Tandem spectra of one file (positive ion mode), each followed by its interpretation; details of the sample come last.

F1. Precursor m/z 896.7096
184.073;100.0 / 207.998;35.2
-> [M+H]+ of PC 44:3, C52H98NO8P (rule-based lipid annotation). Sum composition; the individual chains are not resolved.
Peaks:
  184.073: C5H15NO4P+

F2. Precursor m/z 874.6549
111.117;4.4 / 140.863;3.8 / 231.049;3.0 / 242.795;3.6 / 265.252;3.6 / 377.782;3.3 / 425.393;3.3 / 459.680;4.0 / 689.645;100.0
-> Lipid: PS 42:1 (C48H92NO10P, [M+H]+).
Peaks:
  689.645: C45H85O4+
  111.117: C8H15+

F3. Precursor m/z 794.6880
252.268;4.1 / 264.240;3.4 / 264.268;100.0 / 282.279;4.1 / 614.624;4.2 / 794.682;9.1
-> C48H92NO7+; most likely C48H93NO8 as [M+H-H2O]+. No structure assigned. Class: Sphingolipids. Confidence 0.96.
Peaks:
  794.682: precursor
  614.624: C42H80NO+
  282.279: C18H36NO+
  264.268: C18H34N+
  252.268: C17H34N+

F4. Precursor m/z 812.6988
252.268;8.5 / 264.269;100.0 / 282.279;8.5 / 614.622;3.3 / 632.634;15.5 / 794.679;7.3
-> Head-group and chain ions give hexosylceramide: HexCer 18:1;O2/24:0, C48H93NO8, [M+H]+.
Peaks:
  632.634: C42H82NO2+
  282.279: C18H36NO+
  264.269: C18H34N+
  252.268: C17H34N+

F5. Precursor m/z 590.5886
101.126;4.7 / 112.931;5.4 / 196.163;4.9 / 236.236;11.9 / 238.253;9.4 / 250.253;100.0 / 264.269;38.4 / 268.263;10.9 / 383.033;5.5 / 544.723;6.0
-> Lipid: Cer 39:1;O2 (C39H77NO3, [M+H-H2O]+). Only the total of carbons and double bonds is known.
Peaks:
  268.263: C17H34NO+
  264.269: C18H34N+
  250.253: C17H32N+
  238.253: C16H32N+

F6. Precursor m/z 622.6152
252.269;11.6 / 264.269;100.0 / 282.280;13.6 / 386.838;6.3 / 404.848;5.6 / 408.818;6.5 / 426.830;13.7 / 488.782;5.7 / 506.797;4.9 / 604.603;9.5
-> Head-group and chain ions give ceramide: Cer 18:1;O2/22:0, C40H79NO3, [M+H]+.
Peaks:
  604.603: C40H78NO2+ loss of H2O
  282.280: C18H36NO+
  264.269: C18H34N+
  252.269: C17H34N+

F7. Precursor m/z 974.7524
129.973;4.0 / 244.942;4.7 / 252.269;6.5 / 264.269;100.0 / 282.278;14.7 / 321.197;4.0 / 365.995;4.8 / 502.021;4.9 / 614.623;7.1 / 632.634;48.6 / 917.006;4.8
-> C54H104NO13+; most likely C54H103NO13 as [M+H]+. No structure assigned. Confidence 0.99.
Peaks:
  632.634: C42H82NO2+
  614.623: C42H80NO+
  282.278: C18H36NO+
  264.269: C18H34N+
  252.269: C17H34N+
  244.942: C3HO13+

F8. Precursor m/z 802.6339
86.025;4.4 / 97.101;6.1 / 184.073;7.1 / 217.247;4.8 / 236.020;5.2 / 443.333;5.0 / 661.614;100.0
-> Ion formula C45H89NO8P+; adduct and structure open. Confidence 0.96.
Peaks:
  661.614: C43H81O4+
  184.073: C5H15NO4P+
  97.101: C7H13+

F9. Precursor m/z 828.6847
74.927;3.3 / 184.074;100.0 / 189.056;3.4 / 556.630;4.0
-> Level 3: PC O-40:2 | C48H94NO7P | [M+H]+.
Peaks:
  184.074: C5H15NO4P+

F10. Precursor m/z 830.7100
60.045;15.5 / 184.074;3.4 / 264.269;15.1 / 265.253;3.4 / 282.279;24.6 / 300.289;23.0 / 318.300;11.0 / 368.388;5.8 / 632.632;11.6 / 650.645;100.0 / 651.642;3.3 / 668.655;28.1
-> C48H96NO9+; most likely C48H95NO9 as [M+H]+. No structure assigned. Class: Fatty Acyls. Confidence 0.98.
Peaks:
  668.655: C42H86NO4+
  650.645: C42H84NO3+
  632.632: C42H82NO2+
  368.388: C24H50NO+
  318.300: C18H40NO3+
  300.289: C18H38NO2+
  282.279: C18H36NO+
  264.269: C18H34N+
  60.045: C2H6NO+

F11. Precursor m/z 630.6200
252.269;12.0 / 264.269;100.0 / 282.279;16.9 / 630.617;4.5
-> ceramide; Cer 18:1;O2/24:1; C42H81NO3; [M+H-H2O]+.
Peaks:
  630.617: precursor
  282.279: C18H36NO+
  264.269: C18H34N+
  252.269: C17H34N+

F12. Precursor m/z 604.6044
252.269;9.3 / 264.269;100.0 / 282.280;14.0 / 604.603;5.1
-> Cer 18:1;O2/22:0, C40H79NO3, [M+H-H2O]+; ceramide by its class-specific fragments.
Peaks:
  604.603: precursor
  282.280: C18H36NO+
  264.269: C18H34N+
  252.269: C17H34N+

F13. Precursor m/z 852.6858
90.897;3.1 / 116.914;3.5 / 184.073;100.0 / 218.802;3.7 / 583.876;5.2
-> Level 3: PC O-42:4 | C50H94NO7P | [M+H]+.
Peaks:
  184.073: C5H15NO4P+

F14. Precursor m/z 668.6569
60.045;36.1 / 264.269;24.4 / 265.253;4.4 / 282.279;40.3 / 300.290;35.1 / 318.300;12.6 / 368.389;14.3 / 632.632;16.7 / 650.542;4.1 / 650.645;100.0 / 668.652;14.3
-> Ion formula C42H86NO4+; adduct and structure open. Confidence 1.00.
Peaks:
  668.652: precursor
  650.645: C42H84NO3+ loss of H2O
  632.632: C42H82NO2+ loss of 2 H2O
  368.389: C24H50NO+
  318.300: C18H40NO3+
  300.290: C18H38NO2+
  282.279: C18H36NO+
  265.253: C18H33O+
  264.269: C18H34N+
  60.045: C2H6NO+

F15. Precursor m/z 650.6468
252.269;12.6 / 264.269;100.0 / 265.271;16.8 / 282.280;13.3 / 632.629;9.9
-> Cer 18:1;O2/24:0, C42H83NO3, [M+H]+; ceramide by its class-specific fragments.
Peaks:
  282.280: C18H36NO+
  264.269: C18H34N+
  252.269: C17H34N+

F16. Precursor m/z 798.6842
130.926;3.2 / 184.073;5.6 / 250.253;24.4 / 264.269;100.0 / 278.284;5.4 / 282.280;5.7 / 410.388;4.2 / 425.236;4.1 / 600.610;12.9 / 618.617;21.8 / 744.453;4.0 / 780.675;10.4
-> Head-group and chain ions give hexosylceramide: HexCer 18:1;O2/23:0, C47H91NO8, [M+H]+.
Peaks:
  780.675: C47H90NO7+ loss of H2O
  618.617: C41H80NO2+
  600.610: C41H78NO+
  282.280: C18H36NO+
  278.284: C19H36N+
  264.269: C18H34N+
  250.253: C17H32N+

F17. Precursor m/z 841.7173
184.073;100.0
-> SM 44:2;O2, C49H97N2O6P, [M+H]+; sphingomyelin by its class-specific fragments. Only the total of carbons and double bonds is known.
Peaks:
  184.073: C5H15NO4P+

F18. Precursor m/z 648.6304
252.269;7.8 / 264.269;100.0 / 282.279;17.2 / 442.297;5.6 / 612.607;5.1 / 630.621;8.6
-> [M+H]+ of Cer 18:1;O2/24:1, C42H81NO3 (rule-based lipid annotation).
Peaks:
  630.621: C42H80NO2+ loss of H2O
  612.607: C42H78NO+ loss of 2 H2O
  282.279: C18H36NO+
  264.269: C18H34N+
  252.269: C17H34N+

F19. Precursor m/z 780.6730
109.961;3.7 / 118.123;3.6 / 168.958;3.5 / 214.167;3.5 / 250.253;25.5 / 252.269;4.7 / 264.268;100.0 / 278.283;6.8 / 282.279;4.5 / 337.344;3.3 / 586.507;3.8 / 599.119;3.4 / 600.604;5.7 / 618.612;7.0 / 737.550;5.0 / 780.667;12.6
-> C47H90NO7+; most likely C47H91NO8 as [M+H-H2O]+. No structure assigned. Confidence 0.96.
Peaks:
  780.667: precursor
  282.279: C18H36NO+
  278.283: C19H36N+
  264.268: C18H34N+
  252.269: C17H34N+
  250.253: C17H32N+

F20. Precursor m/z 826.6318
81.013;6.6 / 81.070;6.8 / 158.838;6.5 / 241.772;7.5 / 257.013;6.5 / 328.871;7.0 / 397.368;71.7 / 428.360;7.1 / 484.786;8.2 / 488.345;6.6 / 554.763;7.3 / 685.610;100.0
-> Fragments are those of a phosphatidylethanolamine. Mass fits PE 42:3, C47H88NO8P, as [M+H]+.
Peaks:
  685.610: C45H81O4+
  397.368: C25H49O3+
  81.070: C6H9+

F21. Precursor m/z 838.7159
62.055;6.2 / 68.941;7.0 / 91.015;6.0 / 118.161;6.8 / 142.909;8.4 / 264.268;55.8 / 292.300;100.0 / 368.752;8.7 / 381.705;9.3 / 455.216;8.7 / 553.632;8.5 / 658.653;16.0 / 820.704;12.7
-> HexCer 44:2;O2, C50H95NO8, [M+H]+; hexosylceramide by its class-specific fragments. Only the total of carbons and double bonds is known.
Peaks:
  820.704: C50H94NO7+ loss of H2O
  658.653: C44H84NO2+
  292.300: C20H38N+
  264.268: C18H34N+

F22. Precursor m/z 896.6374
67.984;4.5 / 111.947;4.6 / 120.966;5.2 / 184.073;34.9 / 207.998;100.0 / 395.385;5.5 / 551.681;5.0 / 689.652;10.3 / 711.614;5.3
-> Lipid PS 42:1 (C48H92NO10P, [M+Na]+); chains and positions are not fixed. Confidence 0.98.
Peaks:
  207.998: C3H8NNaO6P+

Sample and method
Organism: Homo sapiens
Acquired on: Thermo Q Exactive Orbitrap
Extract: butanol-methanol (1:1)
Method: positive polarity, reversed-phase C18
Strain: LNCaP AI
Material: LNCaP AI cells
This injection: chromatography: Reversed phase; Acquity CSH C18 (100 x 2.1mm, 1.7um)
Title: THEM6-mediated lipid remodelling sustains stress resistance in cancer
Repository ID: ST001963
